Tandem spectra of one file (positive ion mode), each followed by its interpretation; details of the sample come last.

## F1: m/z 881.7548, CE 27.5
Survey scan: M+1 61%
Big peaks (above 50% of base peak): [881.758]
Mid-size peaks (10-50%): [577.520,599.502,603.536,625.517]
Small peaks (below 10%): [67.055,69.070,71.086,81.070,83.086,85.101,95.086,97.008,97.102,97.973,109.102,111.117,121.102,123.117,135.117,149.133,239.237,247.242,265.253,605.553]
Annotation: Ion C55H102NaO6+, likely [M+Na]+ of C55H102O6; structure open. Class: Glycerolipids. Estimated probability 0.93. tR 21.6 min.

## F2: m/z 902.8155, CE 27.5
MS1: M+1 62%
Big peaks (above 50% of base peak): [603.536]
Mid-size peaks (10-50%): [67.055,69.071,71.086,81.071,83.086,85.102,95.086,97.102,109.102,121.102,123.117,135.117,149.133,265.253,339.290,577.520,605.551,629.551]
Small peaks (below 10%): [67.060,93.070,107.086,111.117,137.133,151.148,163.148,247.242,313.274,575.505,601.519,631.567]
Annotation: [M+NH4]+ of TG 54:3, C57H104O6 (rule-based lipid annotation). tR 21.7 min.

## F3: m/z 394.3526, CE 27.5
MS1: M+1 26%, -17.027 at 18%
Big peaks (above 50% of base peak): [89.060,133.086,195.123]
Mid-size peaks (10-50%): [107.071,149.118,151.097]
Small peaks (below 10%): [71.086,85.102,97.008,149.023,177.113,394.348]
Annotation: Ion C21H48NO5+, likely [M+NH4]+ of C21H44O5; structure open. Class: Organooxygen compounds. Estimated probability 0.96. tR 21.6 min.
Chance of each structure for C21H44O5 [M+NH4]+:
- 0.13 2-[2-[2-(2-tridecoxyethoxy)ethoxy]ethoxy]ethanol, CCCCCCCCCCCCCOCCOCCOCCOCCO
- 0.06 2-[2-[2-(2-tridecan-7-yloxyethoxy)ethoxy]ethoxy]ethanol, CCCCCCC(CCCCCC)OCCOCCOCCOCCO
- 0.04 CCCCCCCCCCCC(C)OCCOCCOCCOCCO (in silico)
- 0.77 other

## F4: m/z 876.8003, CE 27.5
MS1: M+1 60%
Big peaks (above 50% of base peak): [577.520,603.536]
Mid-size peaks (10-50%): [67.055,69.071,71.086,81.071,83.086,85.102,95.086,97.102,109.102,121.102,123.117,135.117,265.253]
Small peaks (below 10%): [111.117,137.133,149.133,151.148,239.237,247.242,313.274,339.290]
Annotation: [M+NH4]+ of TG 52:2, C55H102O6 (rule-based lipid annotation). Only the total of carbons and double bonds is known. tR 21.7 min.

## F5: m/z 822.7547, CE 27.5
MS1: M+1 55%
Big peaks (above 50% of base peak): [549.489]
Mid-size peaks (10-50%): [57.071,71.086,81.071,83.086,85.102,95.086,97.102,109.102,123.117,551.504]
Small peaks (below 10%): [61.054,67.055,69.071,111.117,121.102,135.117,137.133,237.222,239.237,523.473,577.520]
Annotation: Level 3: TG 48:1 | C51H96O6 | [M+NH4]+. tR 21.6 min.

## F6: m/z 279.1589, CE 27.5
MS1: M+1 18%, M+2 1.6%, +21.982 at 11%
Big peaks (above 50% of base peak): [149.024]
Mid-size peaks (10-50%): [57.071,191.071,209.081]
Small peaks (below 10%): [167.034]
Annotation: Ion C16H23O4+, likely [M+H]+ of C16H22O4; structure open. Class: Benzene and substituted derivatives. Estimated probability 0.96. tR 21.6 min.
Chance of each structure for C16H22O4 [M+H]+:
- 0.06 2-O-pentan-2-yl 1-O-propyl benzene-1,2-dicarboxylate, CCCOC(=O)c1ccccc1C(=O)OC(C)CCC
- 0.04 Dibutyl phthalate, CCCCOC(=O)c1ccccc1C(=O)OCCCC
- 0.03 Diisobutyl phthalate, CC(C)COC(=O)c1ccccc1C(=O)OCC(C)C
- 0.87 other

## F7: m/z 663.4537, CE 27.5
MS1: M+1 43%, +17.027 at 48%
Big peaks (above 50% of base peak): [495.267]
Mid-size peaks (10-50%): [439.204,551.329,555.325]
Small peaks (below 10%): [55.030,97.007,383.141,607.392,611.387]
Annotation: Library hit: Tris(2,4-di-tert-butylphenyl)phosphate; C42H63O4P; [M+H]+; CC(C)(C)c1ccc(OP(=O)(Oc2ccc(C(C)(C)C)cc2C(C)(C)C)Oc2ccc(C(C)(C)C)cc2C(C)(C)C)c(C(C)(C)C)c1. (Organic phosphoric acids and derivatives). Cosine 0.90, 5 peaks. tR 21.6 min.

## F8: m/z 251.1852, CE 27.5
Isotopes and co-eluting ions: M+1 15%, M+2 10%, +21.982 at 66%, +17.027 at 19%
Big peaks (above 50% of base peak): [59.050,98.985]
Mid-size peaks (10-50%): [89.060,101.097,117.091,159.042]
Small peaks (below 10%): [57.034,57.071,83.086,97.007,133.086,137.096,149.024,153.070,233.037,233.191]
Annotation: Ion C12H27O5+, likely [M+H]+ of C12H26O5; structure open. Class: Organooxygen compounds. Estimated probability 0.98. tR 21.7 min.
Chance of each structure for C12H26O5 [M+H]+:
- 0.31 Tetrapropylene glycol, CC(O)COC(C)COC(C)COC(C)CO
- 0.06 1-[2-[2-(2-hydroxypropoxy)propoxy]propoxy]propan-2-ol, CC(O)COCC(C)OCC(C)OCC(C)O
- 0.05 3-[3-[3-(3-hydroxypropoxy)propoxy]propoxy]propan-1-ol, OCCCOCCCOCCCOCCCO
- 0.03 CC(O)COC(C)COCC(C)OCC(C)O
- 0.55 other

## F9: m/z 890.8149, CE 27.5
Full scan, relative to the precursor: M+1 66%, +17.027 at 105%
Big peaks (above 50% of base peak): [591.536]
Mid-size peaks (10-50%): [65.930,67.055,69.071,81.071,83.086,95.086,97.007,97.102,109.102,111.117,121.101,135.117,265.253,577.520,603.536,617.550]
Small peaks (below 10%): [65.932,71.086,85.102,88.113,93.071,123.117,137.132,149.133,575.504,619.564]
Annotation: [M+NH4]+ of TG 53:2, C56H104O6 (rule-based lipid annotation). tR 21.6 min.

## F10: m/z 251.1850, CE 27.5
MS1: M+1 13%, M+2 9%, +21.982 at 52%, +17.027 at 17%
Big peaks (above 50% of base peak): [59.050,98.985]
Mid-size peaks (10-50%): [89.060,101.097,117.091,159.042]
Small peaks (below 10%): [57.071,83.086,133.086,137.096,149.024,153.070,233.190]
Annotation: Ion C12H27O5+, likely [M+H]+ of C12H26O5; structure open. Class: Organooxygen compounds. Estimated probability 0.98. tR 21.5 min.
Chance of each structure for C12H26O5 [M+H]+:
- 0.31 Tetrapropylene glycol, CC(O)COC(C)COC(C)COC(C)CO
- 0.06 1-[2-[2-(2-hydroxypropoxy)propoxy]propoxy]propan-2-ol, CC(O)COCC(C)OCC(C)OCC(C)O
- 0.05 3-[3-[3-(3-hydroxypropoxy)propoxy]propoxy]propan-1-ol, OCCCOCCCOCCCOCCCO
- 0.03 CC(O)COC(C)COCC(C)OCC(C)O
- 0.55 other

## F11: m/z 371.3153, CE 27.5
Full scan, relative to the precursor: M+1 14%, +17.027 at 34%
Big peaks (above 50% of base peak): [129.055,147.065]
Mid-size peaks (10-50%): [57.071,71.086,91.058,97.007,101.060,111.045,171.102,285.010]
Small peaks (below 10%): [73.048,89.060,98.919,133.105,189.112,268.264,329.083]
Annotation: Formula C22H42O4, ion [M+H]+. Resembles Di(2-ethylhexyl) adipate (CCCCC(CC)COC(=O)CCCCC(=O)OCC(CC)CCCC) but not peak for peak; possibly an isomer. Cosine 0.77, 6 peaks. tR 21.6 min.

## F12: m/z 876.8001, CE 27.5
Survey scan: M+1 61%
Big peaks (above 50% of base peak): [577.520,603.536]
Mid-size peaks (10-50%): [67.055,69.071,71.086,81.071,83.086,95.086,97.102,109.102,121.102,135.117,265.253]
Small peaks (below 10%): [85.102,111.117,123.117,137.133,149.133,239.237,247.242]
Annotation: Level 3: TG 52:2 | C55H102O6 | [M+NH4]+. tR 21.5 min.

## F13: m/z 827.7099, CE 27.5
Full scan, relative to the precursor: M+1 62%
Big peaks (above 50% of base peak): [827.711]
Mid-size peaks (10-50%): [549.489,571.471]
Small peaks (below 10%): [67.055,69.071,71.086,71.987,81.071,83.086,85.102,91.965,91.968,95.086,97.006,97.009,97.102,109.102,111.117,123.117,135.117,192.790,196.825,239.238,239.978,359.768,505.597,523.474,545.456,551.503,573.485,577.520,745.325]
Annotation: Ion C51H96NaO6+, likely [M+Na]+ of C51H96O6; structure open. Class: Glycerolipids. Estimated probability 0.94. tR 21.6 min.

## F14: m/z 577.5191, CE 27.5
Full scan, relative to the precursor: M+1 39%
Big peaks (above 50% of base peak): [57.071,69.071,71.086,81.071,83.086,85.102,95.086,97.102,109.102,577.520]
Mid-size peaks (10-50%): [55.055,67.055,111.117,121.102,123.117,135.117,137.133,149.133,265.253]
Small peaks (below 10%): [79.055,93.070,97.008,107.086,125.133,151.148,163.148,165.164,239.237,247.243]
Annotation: Composition C37H69O4+; not identified further. Estimated probability 1.00. tR 21.7 min.

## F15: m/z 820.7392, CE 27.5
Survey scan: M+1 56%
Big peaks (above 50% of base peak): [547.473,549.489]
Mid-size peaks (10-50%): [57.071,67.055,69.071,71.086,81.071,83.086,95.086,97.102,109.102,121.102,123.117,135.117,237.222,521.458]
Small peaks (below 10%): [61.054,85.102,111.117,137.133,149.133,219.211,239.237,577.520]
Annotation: Level 3: TG 48:2 | C51H94O6 | [M+NH4]+. tR 21.7 min.

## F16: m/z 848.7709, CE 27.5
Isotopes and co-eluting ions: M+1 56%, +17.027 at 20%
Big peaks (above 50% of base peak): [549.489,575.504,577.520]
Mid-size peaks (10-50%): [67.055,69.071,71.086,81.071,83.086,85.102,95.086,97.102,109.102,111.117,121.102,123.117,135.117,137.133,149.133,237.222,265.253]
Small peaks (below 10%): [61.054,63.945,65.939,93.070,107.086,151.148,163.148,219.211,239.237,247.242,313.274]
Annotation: triacylglycerol; TG 50:2; C53H98O6; [M+NH4]+. tR 21.6 min.

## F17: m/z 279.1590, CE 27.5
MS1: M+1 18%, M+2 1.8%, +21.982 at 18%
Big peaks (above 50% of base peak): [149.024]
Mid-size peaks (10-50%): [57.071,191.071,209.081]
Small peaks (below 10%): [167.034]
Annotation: Ion C16H23O4+, likely [M+H]+ of C16H22O4; structure open. Class: Benzene and substituted derivatives. Estimated probability 0.96. tR 21.7 min.
Chance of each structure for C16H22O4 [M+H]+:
- 0.06 2-O-pentan-2-yl 1-O-propyl benzene-1,2-dicarboxylate, CCCOC(=O)c1ccccc1C(=O)OC(C)CCC
- 0.04 Dibutyl phthalate, CCCCOC(=O)c1ccccc1C(=O)OCCCC
- 0.03 Diisobutyl phthalate, CC(C)COC(=O)c1ccccc1C(=O)OCC(C)C
- 0.87 other

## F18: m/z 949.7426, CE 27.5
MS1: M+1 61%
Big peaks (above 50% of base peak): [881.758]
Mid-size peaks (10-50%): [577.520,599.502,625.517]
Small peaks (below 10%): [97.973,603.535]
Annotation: Unknown. tR 21.5 min.

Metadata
Sample origin: Homo sapiens
Mass spectrometer: Thermo Q Exactive Orbitrap
Method: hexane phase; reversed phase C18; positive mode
Strain: TERT-hWA
Extract: hexane phase
Treatment: adipogenic differentiation cocktail
Material: Adipocyte spheroids
Time: day 19
Title: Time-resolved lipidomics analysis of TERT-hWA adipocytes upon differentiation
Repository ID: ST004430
